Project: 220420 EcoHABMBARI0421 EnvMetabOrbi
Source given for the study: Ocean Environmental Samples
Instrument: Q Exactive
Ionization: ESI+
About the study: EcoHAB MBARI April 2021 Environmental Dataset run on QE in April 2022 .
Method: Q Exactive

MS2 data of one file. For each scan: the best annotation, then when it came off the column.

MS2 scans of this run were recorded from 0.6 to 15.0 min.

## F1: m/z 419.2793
mz 81.070 intens 26 [C6H9+]
mz 93.070 intens 20 [C7H9+]
mz 95.086 intens 21 [C7H11+]
mz 97.101 intens 66 [C7H13+]
mz 107.085 intens 32 [C8H11+]
mz 109.065 intens 23 [C7H9O+]
mz 109.101 intens 35 [C8H13+]
mz 113.059 intens 25 [C6H9O2+]
mz 119.085 intens 18 [C9H11+]
mz 121.102 intens 21 [C9H13+]
mz 123.080 intens 26 [C8H11O+]
mz 125.096 intens 40 [C8H13O+]
mz 133.101 intens 28 [C10H13+]
mz 135.080 intens 30 [C9H11O+]
mz 135.117 intens 22 [C10H15+]
mz 137.096 intens 30 [C9H13O+]
mz 139.112 intens 17 [C9H15O+]
mz 145.102 intens 18 [C11H13+]
mz 149.024 intens 26 [C8H5O3+]
mz 151.112 intens 25 [C10H15O+]
mz 153.127 intens 23 [C10H17O+]
mz 179.108 intens 18 [C11H15O2+]
mz 180.115 intens 22
mz 181.122 intens 308 [C11H17O2+]
mz 209.117 intens 432 [C12H17O3+]
mz 221.154 intens 18 [C14H21O2+]
mz 321.170 intens 62 [C18H25O5+ (C7H14 lost)]
mz 419.280 intens 999 [C25H39O5+ precursor]
What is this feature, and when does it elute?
Composition C25H39O5+; not identified further. Likely class: Prenol lipids. Eluted at 9.9 min.

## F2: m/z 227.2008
mz 81.070 intens 245 [C6H9+]
mz 83.086 intens 274 [C6H11+]
mz 85.065 intens 168 [C5H9O+]
mz 90.977 intens 196
mz 93.070 intens 126 [C7H9+]
mz 95.086 intens 999 [C7H11+]
mz 97.101 intens 121 [C7H13+]
mz 99.081 intens 93 [C6H11O+]
mz 107.086 intens 379 [C8H11+]
mz 109.101 intens 953 [C8H13+]
mz 111.081 intens 44 [C7H11O+]
mz 111.117 intens 87 [C8H15+]
mz 113.096 intens 49 [C7H13O+]
mz 121.101 intens 645 [C9H13+]
mz 123.117 intens 418 [C9H15+]
mz 125.096 intens 52 [C8H13O+]
mz 127.112 intens 90 [C8H15O+]
mz 135.117 intens 556
mz 139.111 intens 84 [C9H15O+ (C5H12O lost)]
mz 149.133 intens 619 [C11H17+ (C3H10O2 lost)]
mz 151.148 intens 866 [C11H19+ (C3H8O2 lost)]
mz 153.128 intens 51 [C10H17O+ (C4H10O lost)]
mz 157.101 intens 43
mz 165.164 intens 60 [C12H21+ (C2H6O2 lost)]
mz 185.097 intens 44
mz 191.180 intens 770 [C14H23+ (2 H2O lost)]
mz 199.112 intens 45
mz 209.132 intens 53
mz 209.154 intens 78
mz 227.201 intens 128 [C14H27O2+ precursor]
Which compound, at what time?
Composition C14H27O2+; not identified further. Eluted at 9.6 min.

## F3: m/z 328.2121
mz 151.039 intens 55 [C8H7O3+]
mz 191.107 intens 63
mz 199.060 intens 303 [C9H11O5+]
mz 209.117 intens 276 [C12H17O3+]
mz 237.112 intens 84
mz 255.123 intens 315 [C13H19O5+ (C4H11N lost)]
mz 265.180 intens 646 [C16H25O3+ (CH5NO2 lost)]
mz 293.175 intens 100 [C17H25O4+ (H2O + NH3 lost)]
mz 311.185 intens 999 [C17H27O5+ (NH3 lost)]
Annotation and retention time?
Composition C17H30NO5+; not identified further. Eluted at 9.7 min.

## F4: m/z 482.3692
mz 81.070 intens 125 [C6H9+]
mz 97.065 intens 93 [C6H9O+]
mz 99.081 intens 284 [C6H11O+]
mz 101.096 intens 90 [C6H13O+]
mz 115.075 intens 435 [C6H11O2+]
mz 117.091 intens 170 [C6H13O2+]
mz 157.123 intens 999 [C9H17O2+]
mz 175.133 intens 77 [C9H19O3+]
mz 184.073 intens 63
mz 215.164 intens 86 [C12H23O3+]
mz 465.343 intens 52 [C24H49O8+ (NH3 lost)]
Annotation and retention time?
Likely formula C24H48O8 ([M+NH4]+, ion C24H52NO8+). Eluted at 9.6 min.
Chance of each structure for C24H48O8 [M+NH4]+: C=CCOCC(C)OCC(C)OCC(C)OCC(C)OCC(C)OCC(C)OCC(C)O (in silico) 0.16 | 1,5,9,13,17,21,25,29-octaoxacyclodotriacontane, C1COCCCOCCCOCCCOCCCOCCCOCCCOCCCOC1 0.05 | CCC(C)(C)C(=O)OCCCOCCCOCCCOCCCOCCCOCCCO 0.05 | something else 0.74

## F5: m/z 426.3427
mz 81.070 intens 104 [C6H9+]
mz 85.101 intens 174 [C6H13+]
mz 87.044 intens 40 [C4H7O2+]
mz 89.060 intens 999 [C4H9O2+]
mz 95.086 intens 150 [C7H11+]
mz 105.070 intens 45 [C8H9+]
mz 107.086 intens 68 [C8H11+]
mz 109.101 intens 95 [C8H13+]
mz 121.101 intens 45 [C9H13+]
mz 123.081 intens 42 [C8H11O+]
mz 133.086 intens 495 [C6H13O3+]
mz 133.101 intens 62 [C10H13+]
mz 145.101 intens 53 [C11H13+]
mz 147.117 intens 52 [C11H15+]
mz 149.096 intens 47 [C10H13O+]
mz 159.117 intens 63 [C12H15+]
mz 177.112 intens 162 [C8H17O4+]
mz 187.112 intens 61 [C13H15O+]
mz 215.201 intens 60 [C13H27O2+]
mz 243.211 intens 76
mz 283.175 intens 206 [C12H27O7+]
mz 289.215 intens 52
mz 307.264 intens 196 [C20H35O2+]
mz 385.178 intens 71
mz 409.315 intens 235 [C21H45O7+ (NH3 lost)]
Annotation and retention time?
Likely formula C21H44O7 ([M+NH4]+, ion C21H48NO7+). Likely class: Organooxygen compounds. Eluted at 9.9 min.
Chance of each structure for C21H44O7 [M+NH4]+: CCCCCCCCCOCCOCCOCCOCCOCCOCCO 0.49 | something else 0.51

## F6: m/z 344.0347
mz 98.984 intens 999
mz 174.992 intens 330
mz 201.112 intens 46
mz 251.000 intens 179
mz 327.008 intens 49 [C9H19Cl3O4P+ (NH3 lost)]
Which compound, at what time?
Likely formula C9H18Cl3O4P ([M+NH4]+, ion C9H22Cl3NO4P+). Likely class: Organic phosphoric acids and derivatives. Eluted at 9.3 min.
Chance of each structure for C9H18Cl3O4P [M+NH4]+: Tris(1-chloro-2-propyl)phosphate, CC(CCl)OP(=O)(OC(C)CCl)OC(C)CCl 0.30 | Tris(3-chloropropyl) phosphate, O=P(OCCCCl)(OCCCCl)OCCCCl 0.07 | Tris(2-chloropropyl) phosphate, CC(Cl)COP(=O)(OCC(C)Cl)OCC(C)Cl 0.05 | bis(1-chloropropan-2-yl) 2-chloropropyl phosphate, CC(Cl)COP(=O)(OC(C)CCl)OC(C)CCl 0.04 | something else 0.54

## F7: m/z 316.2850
mz 81.070 intens 130 [C6H9+]
mz 85.102 intens 65 [C6H13+]
mz 88.076 intens 136 [C4H10NO+]
mz 93.070 intens 56 [C7H9+]
mz 95.049 intens 50 [C6H7O+]
mz 95.086 intens 180 [C7H11+]
mz 98.097 intens 511 [C6H12N+]
mz 99.080 intens 67 [C6H11O+]
mz 107.085 intens 106 [C8H11+]
mz 109.101 intens 122 [C8H13+]
mz 116.071 intens 57 [C5H10NO2+]
mz 116.107 intens 696 [C6H14NO+]
mz 119.085 intens 79 [C9H11+]
mz 121.101 intens 104 [C9H13+]
mz 123.117 intens 78 [C9H15+]
mz 134.118 intens 999 [C6H16NO2+]
mz 135.117 intens 57 [C10H15+]
mz 147.116 intens 73 [C11H15+]
mz 161.133 intens 48 [C12H17+]
mz 188.115 intens 46
mz 207.138 intens 105
mz 215.106 intens 54
mz 239.144 intens 46
mz 239.164 intens 61
mz 241.216 intens 98 [C15H29O2+ (C3H9NO lost)]
mz 249.185 intens 238
mz 254.113 intens 52
mz 255.231 intens 57
mz 267.196 intens 360
mz 271.115 intens 72
mz 271.169 intens 75
mz 281.213 intens 48
mz 298.186 intens 70
mz 298.274 intens 658 [C18H36NO2+ (H2O lost)]
mz 299.166 intens 152
mz 316.286 intens 237 [C18H38NO3+ precursor]
What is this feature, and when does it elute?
Likely formula C18H37NO3 ([M+H]+, ion C18H38NO3+). Likely class: Fatty Acyls. Eluted at 10.0 min.

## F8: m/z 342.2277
mz 107.086 intens 78 [C8H11+]
mz 149.096 intens 343 [C10H13O+]
mz 163.112 intens 48 [C11H15O+]
mz 165.091 intens 71 [C10H13O2+]
mz 175.112 intens 42 [C12H15O+]
mz 187.112 intens 43 [C13H15O+]
mz 187.148 intens 50 [C14H19+]
mz 189.127 intens 53
mz 191.107 intens 203
mz 199.148 intens 62 [C15H19+]
mz 201.164 intens 170 [C15H21+]
mz 213.164 intens 50 [C16H21+]
mz 215.144 intens 95 [C15H19O+]
mz 219.102 intens 89
mz 223.133 intens 56 [C13H19O3+]
mz 229.159 intens 531 [C16H21O+]
mz 231.174 intens 61 [C16H23O+]
mz 233.118 intens 72
mz 247.169 intens 331 [C16H23O2+ (C2H9NO3 lost)]
mz 249.185 intens 55 [C16H25O2+ (C2H7NO3 lost)]
mz 257.154 intens 244 [C17H21O2+ (CH11NO3 lost)]
mz 265.180 intens 109 [C16H25O3+ (C2H7NO2 lost)]
mz 275.164 intens 952 [C17H23O3+ (CH9NO2 lost)]
mz 279.196 intens 999 [C17H27O3+ (CH5NO2 lost)]
mz 293.175 intens 634 [C17H25O4+ (CH7NO lost)]
mz 297.298 intens 105
mz 311.186 intens 263 [C17H27O5+ (CH5N lost)]
mz 325.202 intens 481 [C18H29O5+ (NH3 lost)]
What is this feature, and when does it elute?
Likely formula C18H28O5 ([M+NH4]+, ion C18H32NO5+). Eluted at 9.9 min.

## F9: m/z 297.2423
mz 81.070 intens 313 [C6H9+]
mz 82.074 intens 88
mz 83.086 intens 140 [C6H11+]
mz 93.070 intens 113 [C7H9+]
mz 95.086 intens 363 [C7H11+]
mz 107.086 intens 358 [C8H11+]
mz 109.101 intens 895 [C8H13+]
mz 111.081 intens 137 [C7H11O+]
mz 111.117 intens 119 [C8H15+]
mz 121.101 intens 317 [C9H13+]
mz 122.105 intens 106
mz 123.117 intens 357 [C9H15+]
mz 133.101 intens 112 [C10H13+]
mz 135.081 intens 241 [C9H11O+]
mz 135.117 intens 135 [C10H15+]
mz 137.096 intens 392 [C9H13O+]
mz 137.133 intens 107 [C10H17+]
mz 139.112 intens 186 [C9H15O+]
mz 141.128 intens 290 [C9H17O+]
mz 142.131 intens 277
mz 149.133 intens 414 [C11H17+]
mz 151.112 intens 117 [C10H15O+]
mz 151.148 intens 129 [C11H19+]
mz 153.091 intens 97 [C9H13O2+]
mz 163.076 intens 219
mz 163.148 intens 88 [C12H19+]
mz 173.132 intens 100
mz 183.138 intens 123 [C11H19O2+]
mz 184.141 intens 179
mz 203.180 intens 135 [C15H23+ (C3H10O3 lost)]
mz 233.227 intens 234 [C17H29+ (CH2O2 + H2O lost)]
mz 243.211 intens 111 [C18H27+ (3 H2O lost)]
mz 261.222 intens 155 [C18H29O+ (2 H2O lost)]
mz 262.225 intens 89
mz 279.232 intens 999 [C18H31O2+ (H2O lost)]
mz 280.236 intens 311
What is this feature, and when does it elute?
Composition C18H33O3+; not identified further. Eluted at 10.1 min.

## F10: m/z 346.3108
mz 81.070 intens 90 [C6H9+]
mz 84.081 intens 54 [C5H10N+]
mz 91.054 intens 321 [C7H7+]
mz 95.086 intens 117 [C7H11+]
mz 98.984 intens 249
mz 155.143 intens 40 [C10H19O+]
mz 174.993 intens 53
mz 211.206 intens 930 [C14H27O+]
mz 254.248 intens 69 [C16H32NO+ (C7H8 lost)]
mz 269.154 intens 48
mz 283.170 intens 70
mz 292.227 intens 39
mz 311.164 intens 75
mz 329.175 intens 103
mz 329.212 intens 38
mz 346.311 intens 999 [C23H40NO+ precursor]
What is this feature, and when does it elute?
Composition C23H40NO+; not identified further. Eluted at 9.4 min.

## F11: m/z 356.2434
mz 81.070 intens 48 [C6H9+]
mz 95.086 intens 58 [C7H11+]
mz 107.086 intens 71 [C8H11+]
mz 109.101 intens 54 [C8H13+]
mz 111.044 intens 45 [C6H7O2+]
mz 119.086 intens 44 [C9H11+]
mz 121.101 intens 75 [C9H13+]
mz 123.081 intens 48 [C8H11O+]
mz 133.101 intens 46 [C10H13+]
mz 145.101 intens 47 [C11H13+]
mz 147.117 intens 49 [C11H15+]
mz 151.040 intens 69 [C8H7O3+]
mz 157.102 intens 40 [C12H13+]
mz 161.097 intens 43 [C11H13O+]
mz 177.091 intens 43 [C11H13O2+]
mz 181.049 intens 46 [C9H9O4+]
mz 191.107 intens 80 [C12H15O2+]
mz 199.060 intens 357 [C9H11O5+]
mz 209.117 intens 318 [C12H17O3+]
mz 213.141 intens 163
mz 214.143 intens 221 [C11H20NO3+]
mz 219.102 intens 56
mz 237.111 intens 123
mz 247.170 intens 44 [C16H23O2+]
mz 255.123 intens 372 [C13H19O5+]
mz 265.180 intens 783 [C16H25O3+ (C3H9NO2 lost)]
mz 281.209 intens 47
mz 293.176 intens 109
mz 293.210 intens 52
mz 303.233 intens 46
mz 307.192 intens 65 [C18H27O4+ (CH7NO lost)]
mz 311.186 intens 999 [C17H27O5+ (C2H7N lost)]
mz 321.207 intens 59 [C19H29O4+ (H2O + NH3 lost)]
mz 356.245 intens 906 [C19H34NO5+ precursor]
Which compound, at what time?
Composition C19H34NO5+; not identified further. Eluted at 9.7 min.

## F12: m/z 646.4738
mz 78.894 intens 43
mz 79.054 intens 55 [C6H7+]
mz 81.070 intens 75 [C6H9+]
mz 85.101 intens 149 [C6H13+]
mz 87.044 intens 275 [C4H7O2+]
mz 89.060 intens 999 [C4H9O2+]
mz 91.055 intens 82 [C7H7+]
mz 91.891 intens 63
mz 93.070 intens 83 [C7H9+]
mz 95.085 intens 103 [C7H11+]
mz 99.044 intens 130 [C5H7O2+]
mz 104.107 intens 230
mz 107.085 intens 74 [C8H11+]
mz 109.064 intens 57 [C7H9O+]
mz 109.102 intens 51 [C8H13+]
mz 117.091 intens 143 [C6H13O2+]
mz 121.101 intens 54 [C9H13+]
mz 125.000 intens 82
mz 133.086 intens 634 [C6H13O3+]
mz 135.080 intens 67 [C9H11O+]
mz 177.112 intens 161 [C8H17O4+]
mz 177.127 intens 56 [C12H17O+]
mz 184.073 intens 236 [C9H12O4+•]
mz 184.096 intens 61
mz 305.210 intens 142
mz 317.121 intens 52
mz 513.029 intens 59
mz 555.259 intens 54
mz 602.015 intens 62
mz 629.447 intens 79 [C31H65O12+ (NH3 lost)]
Identity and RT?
Composition C31H68NO12+; not identified further. Likely class: Organooxygen compounds. Eluted at 9.8 min.

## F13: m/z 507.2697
mz 81.070 intens 55 [C6H9+]
mz 83.086 intens 47 [C6H11+]
mz 85.101 intens 53 [C6H13+]
mz 95.086 intens 103 [C7H11+]
mz 109.101 intens 48 [C8H13+]
mz 176.993 intens 418 [C3H7NaO5P+]
mz 195.003 intens 889 [C3H9NaO6P+]
mz 269.040 intens 56 [C6H15NaO8P+]
mz 313.274 intens 556 [C19H37O3+]
mz 415.222 intens 167 [C19H37NaO6P+ (C3H8O3 lost)]
mz 433.233 intens 44 [C19H39NaO7P+ (C3H6O2 lost)]
mz 489.261 intens 99
mz 507.271 intens 999 [C22H45NaO9P+ precursor]
Identity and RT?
Lipid LPG 16:0 (C22H45O9P, [M+Na]+); chains and positions are not fixed. Eluted at 9.6 min.

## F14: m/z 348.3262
mz 81.070 intens 14 [C6H9+]
mz 83.086 intens 55 [C6H11+]
mz 91.054 intens 279 [C7H7+]
mz 95.086 intens 21 [C7H11+]
mz 97.101 intens 56 [C7H13+]
mz 98.984 intens 214
mz 109.101 intens 15 [C8H13+]
mz 111.117 intens 23 [C8H15+]
mz 119.086 intens 13 [C9H11+]
mz 135.044 intens 12
mz 135.081 intens 18 [C9H11O+]
mz 136.112 intens 223 [C9H14N+]
mz 157.101 intens 11 [C12H13+]
mz 171.117 intens 20 [C13H15+]
mz 174.992 intens 24
mz 176.989 intens 42
mz 185.133 intens 14 [C14H17+]
mz 211.206 intens 67 [C14H27O+]
mz 240.269 intens 62 [C16H34N+]
mz 252.997 intens 19
mz 256.264 intens 38 [C16H34NO+ (C7H8 lost)]
mz 267.174 intens 11
mz 271.170 intens 40
mz 285.185 intens 35
mz 313.180 intens 50
mz 331.154 intens 17
mz 331.190 intens 61
mz 348.326 intens 999 [C23H42NO+ precursor]
Annotation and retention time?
Composition C23H42NO+; not identified further. Likely class: Benzene and substituted derivatives. Eluted at 9.4 min.
Chance of each structure for C23H42NO [M]+: CCCCCCCCCCCCCC(O)[N+](C)(C)Cc1ccccc1 (in silico) 0.05 | benzyl-(1-hydroxytetradecan-2-yl)-dimethylazanium, CCCCCCCCCCCCC(CO)[N+](C)(C)Cc1ccccc1 0.03 | CCCCCCCCCCC(O)CCC[N+](C)(C)Cc1ccccc1 (in silico) 0.03 | CCCCCCCCCCCCC(O)C[N+](C)(C)Cc1ccccc1 (in silico) 0.03 | something else 0.86

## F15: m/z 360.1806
mz 105.034 intens 412 [C7H5O+]
mz 119.086 intens 117 [C9H11+]
mz 163.076 intens 999 [C10H11O2+]
Annotation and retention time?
Composition C20H26NO5+; not identified further. Likely class: Benzene and substituted derivatives. Eluted at 10.4 min.

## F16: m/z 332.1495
mz 91.054 intens 54 [C7H7+]
mz 98.984 intens 73
mz 105.034 intens 81 [C7H5O+]
mz 119.086 intens 295 [C9H11+]
mz 136.112 intens 47 [C9H14N+]
mz 149.060 intens 999 [C9H9O2+]
mz 297.184 intens 52
mz 314.247 intens 50
mz 315.195 intens 73
Identity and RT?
Composition C18H22NO5+; not identified further. Eluted at 9.9 min.
